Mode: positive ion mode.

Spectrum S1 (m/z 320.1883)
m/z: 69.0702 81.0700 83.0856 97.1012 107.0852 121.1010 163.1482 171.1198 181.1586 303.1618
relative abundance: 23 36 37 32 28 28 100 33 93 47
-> Composition C15H30NO4S+; not identified further. Likely class: Carboxylic acids and derivatives. It comes off at 4.6 min.
Fragment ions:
- 303.1618 C15H27O4S+
- 181.1586 C12H21O+
- 171.1198 C10H19S+
- 163.1482 C12H19+
- 121.1010 C9H13+
- 107.0852 C8H11+
- 97.1012 C7H13+
- 83.0856 C6H11+
- 81.0700 C6H9+
- 69.0702 C5H9+

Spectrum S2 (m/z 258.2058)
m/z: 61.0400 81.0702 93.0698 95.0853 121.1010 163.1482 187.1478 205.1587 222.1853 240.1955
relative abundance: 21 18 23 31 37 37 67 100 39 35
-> Composition C14H28NO3+; not identified further. It comes off at 4.7 min.
Fragment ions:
- 240.1955 C14H26NO2+
- 222.1853 C14H24NO+
- 205.1587 C14H21O+
- 187.1478 C14H19+
- 163.1482 C12H19+
- 121.1010 C9H13+
- 95.0853 C7H11+
- 93.0698 C7H9+
- 81.0702 C6H9+

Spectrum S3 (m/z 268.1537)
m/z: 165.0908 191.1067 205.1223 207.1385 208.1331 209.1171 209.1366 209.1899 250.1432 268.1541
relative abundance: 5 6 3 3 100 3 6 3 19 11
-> Tentative composition C14H22NO4+. It comes off at 4.8 min.
Fragment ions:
- 268.1541 C14H22NO4+ (precursor)
- 250.1432 C14H20NO3+
- 208.1331 C12H18NO2+
- 191.1067 C12H15O2+
- 165.0908 C10H13O2+

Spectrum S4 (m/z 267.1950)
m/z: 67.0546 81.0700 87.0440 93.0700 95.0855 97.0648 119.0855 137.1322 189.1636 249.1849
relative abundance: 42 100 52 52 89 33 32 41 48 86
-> Composition C16H27O3+; not identified further. It comes off at 4.9 min.
Fragment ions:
- 249.1849 C16H25O2+
- 189.1636 C14H21+
- 137.1322 C10H17+
- 119.0855 C9H11+
- 97.0648 C6H9O+
- 95.0855 C7H11+
- 93.0700 C7H9+
- 87.0440 C4H7O2+
- 81.0700 C6H9+
- 67.0546 C5H7+

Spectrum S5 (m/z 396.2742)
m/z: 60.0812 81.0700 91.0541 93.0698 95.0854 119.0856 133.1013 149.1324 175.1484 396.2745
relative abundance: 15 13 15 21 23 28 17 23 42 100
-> Composition C22H38NO5+; not identified further. It comes off at 5.0 min.
Fragment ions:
- 396.2745 C22H38NO5+ (precursor)
- 175.1484 C13H19+
- 149.1324 C11H17+
- 133.1013 C10H13+
- 119.0856 C9H11+
- 95.0854 C7H11+
- 93.0698 C7H9+
- 91.0541 C7H7+
- 81.0700 C6H9+
- 60.0812 C3H10N+

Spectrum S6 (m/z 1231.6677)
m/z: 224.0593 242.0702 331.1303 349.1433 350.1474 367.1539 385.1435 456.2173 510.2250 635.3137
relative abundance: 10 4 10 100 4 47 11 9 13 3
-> No confident match or formula. It comes off at 5.1 min.

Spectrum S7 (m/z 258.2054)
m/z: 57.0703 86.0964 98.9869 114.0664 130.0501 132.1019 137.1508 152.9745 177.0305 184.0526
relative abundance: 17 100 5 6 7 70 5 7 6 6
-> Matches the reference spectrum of Leu-C8:0. Formula C14H27NO3, ion [M+H]+, structure C(C)(C)CC(NC(=O)CCCCCCC)C(=O)O. A positional isomer or stereoisomer could give the same spectrum. It comes off at 5.3 min.
Fragment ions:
- 132.1019 C6H14NO2+
- 130.0501 C5H8NO3+
- 86.0964 C5H12N+
- 57.0703 C4H9+

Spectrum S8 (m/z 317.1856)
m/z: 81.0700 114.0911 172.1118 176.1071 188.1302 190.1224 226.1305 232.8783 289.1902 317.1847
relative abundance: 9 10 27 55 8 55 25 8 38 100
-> Composition C18H25N2O3+; not identified further. Likely class: Carboxylic acids and derivatives. It comes off at 5.3 min.
Fragment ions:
- 317.1847 C18H25N2O3+ (precursor)
- 289.1902 C17H25N2O2+
- 226.1305 C11H18N2O3+•
- 190.1224 C12H16NO+
- 188.1302 C12H16N2+•
- 176.1071 C11H14NO+
- 172.1118 C12H14N+
- 114.0911 C6H12NO+
- 81.0700 C6H9+

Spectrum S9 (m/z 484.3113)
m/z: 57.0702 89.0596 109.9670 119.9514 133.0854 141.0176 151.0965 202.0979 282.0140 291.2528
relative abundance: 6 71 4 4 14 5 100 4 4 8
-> C22H46NO10+; most likely C22H42O10 as [M+NH4]+. No structure assigned. It comes off at 5.3 min.
Fragment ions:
- 291.2528 C16H35O4+
- 151.0965 C6H15O4+
- 141.0176 C6H5O4+
- 133.0854 C6H13O3+
- 89.0596 C4H9O2+
- 57.0702 C4H9+
Ranked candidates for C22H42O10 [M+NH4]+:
- CCCCCCCCCCOCCOCCOCCOC1OC(C(=O)O)C(O)C(O)C1O (in silico): 17%
- not listed: 83%

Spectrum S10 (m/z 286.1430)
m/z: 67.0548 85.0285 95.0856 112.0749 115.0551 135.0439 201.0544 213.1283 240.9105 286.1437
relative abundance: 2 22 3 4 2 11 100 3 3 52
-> Composition C17H20NO3+; not identified further. Likely class: Benzodioxoles. It comes off at 5.3 min.
Fragment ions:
- 286.1437 C17H20NO3+ (precursor)
- 201.0544 C12H9O3+
- 135.0439 C8H7O2+
- 112.0749 C6H10NO+
- 85.0285 C4H5O2+

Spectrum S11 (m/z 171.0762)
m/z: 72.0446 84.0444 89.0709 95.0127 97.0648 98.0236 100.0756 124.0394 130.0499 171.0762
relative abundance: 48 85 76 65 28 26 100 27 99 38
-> Composition C7H11N2O3+; not identified further. It comes off at 6.0 min.
Fragment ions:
- 171.0762 C7H11N2O3+ (precursor)
- 130.0499 C5H8NO3+
- 124.0394 C6H6NO2+
- 100.0756 C5H10NO+
- 98.0236 C4H4NO2+
- 97.0648 C6H9O+
- 95.0127 C5H3O2+
- 89.0709 C3H9N2O+
- 84.0444 C4H6NO+
- 72.0446 C3H6NO+

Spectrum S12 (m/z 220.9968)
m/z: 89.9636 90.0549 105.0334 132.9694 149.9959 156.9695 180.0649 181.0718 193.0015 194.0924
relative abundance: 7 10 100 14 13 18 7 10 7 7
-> No annotation. It comes off at 6.5 min.

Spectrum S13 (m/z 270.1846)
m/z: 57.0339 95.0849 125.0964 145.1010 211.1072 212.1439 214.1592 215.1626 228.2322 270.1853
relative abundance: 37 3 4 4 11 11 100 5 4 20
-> C18H24NO+; most likely C18H23NO as [M+H]+. No structure assigned. It comes off at 6.8 min.
Fragment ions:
- 270.1853 C18H24NO+ (precursor)
- 214.1592 C15H20N+
- 212.1439 C15H18N+
- 57.0339 C3H5O+

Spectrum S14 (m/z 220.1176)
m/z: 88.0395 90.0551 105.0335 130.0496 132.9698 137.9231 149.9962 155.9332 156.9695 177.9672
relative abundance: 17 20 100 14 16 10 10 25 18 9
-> C9H18NO5+; most likely C9H17NO5 as [M+H]+. No structure assigned. It comes off at 7.1 min.
Fragment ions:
- 130.0496 C5H8NO3+
- 105.0335 C7H5O+
- 90.0551 C3H8NO2+
- 88.0395 C3H6NO2+
Ranked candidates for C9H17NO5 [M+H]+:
- pantothenic acid, CC(C)(CO)C(O)C(=O)NCCC(=O)O: 8%
- 2-[(2,4-dihydroxy-3,3-dimethylbutanoyl)amino]propanoic acid, CC(NC(=O)C(O)C(C)(C)CO)C(=O)O: 5%
- not listed: 87%

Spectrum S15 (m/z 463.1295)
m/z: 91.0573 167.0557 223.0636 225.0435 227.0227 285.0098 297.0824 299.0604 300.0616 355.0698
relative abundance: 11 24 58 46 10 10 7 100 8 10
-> Composition C23H22F3N2O3S+; not identified further. It comes off at 7.4 min.
Fragment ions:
- 299.0604 C16H13NO3S+•
- 91.0573 C4H11S+

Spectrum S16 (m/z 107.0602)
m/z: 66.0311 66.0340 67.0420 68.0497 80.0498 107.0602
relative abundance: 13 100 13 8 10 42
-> Composition C6H7N2+; not identified further. It comes off at 9.6 min.
Fragment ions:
- 107.0602 C6H7N2+ (precursor)
- 80.0498 C5H6N+
- 68.0497 C4H6N+
- 66.0340 C4H4N+

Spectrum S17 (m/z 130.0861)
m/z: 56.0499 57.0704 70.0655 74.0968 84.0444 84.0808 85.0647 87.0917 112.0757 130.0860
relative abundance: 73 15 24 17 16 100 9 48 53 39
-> C6H12NO2+; most likely C6H11NO2 as [M+H]+. No structure assigned. It comes off at 10.8 min.
Fragment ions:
- 130.0860 C6H12NO2+ (precursor)
- 112.0757 C6H10NO+
- 85.0647 C5H9O+
- 84.0808 C5H10N+
- 84.0444 C4H6NO+
- 74.0968 C4H12N+
- 70.0655 C4H8N+
- 57.0704 C4H9+
- 56.0499 C3H6N+

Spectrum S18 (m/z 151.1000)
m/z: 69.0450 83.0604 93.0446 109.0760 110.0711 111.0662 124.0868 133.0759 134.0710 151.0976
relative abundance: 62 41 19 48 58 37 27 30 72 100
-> Composition C7H11N4+; not identified further. It comes off at 11.8 min.
Fragment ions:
- 151.0976 C7H11N4+ (precursor)
- 134.0710 C7H8N3+
- 124.0868 C6H10N3+
- 111.0662 C4H7N4+
- 110.0711 C5H8N3+
- 109.0760 C6H9N2+
- 93.0446 C5H5N2+
- 83.0604 C4H7N2+
- 69.0450 C3H5N2+

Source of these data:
Sample origin: Homo sapiens
Mass spectrometer: Q Exactive
Preparation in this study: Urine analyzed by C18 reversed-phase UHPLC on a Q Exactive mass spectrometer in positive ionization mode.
Method: C18 RP-UHPLC positive mode, Q Exactive
Clinical group: type 1 diabetes
Material: urine
Title: SEED Grants - - Urine
Accession: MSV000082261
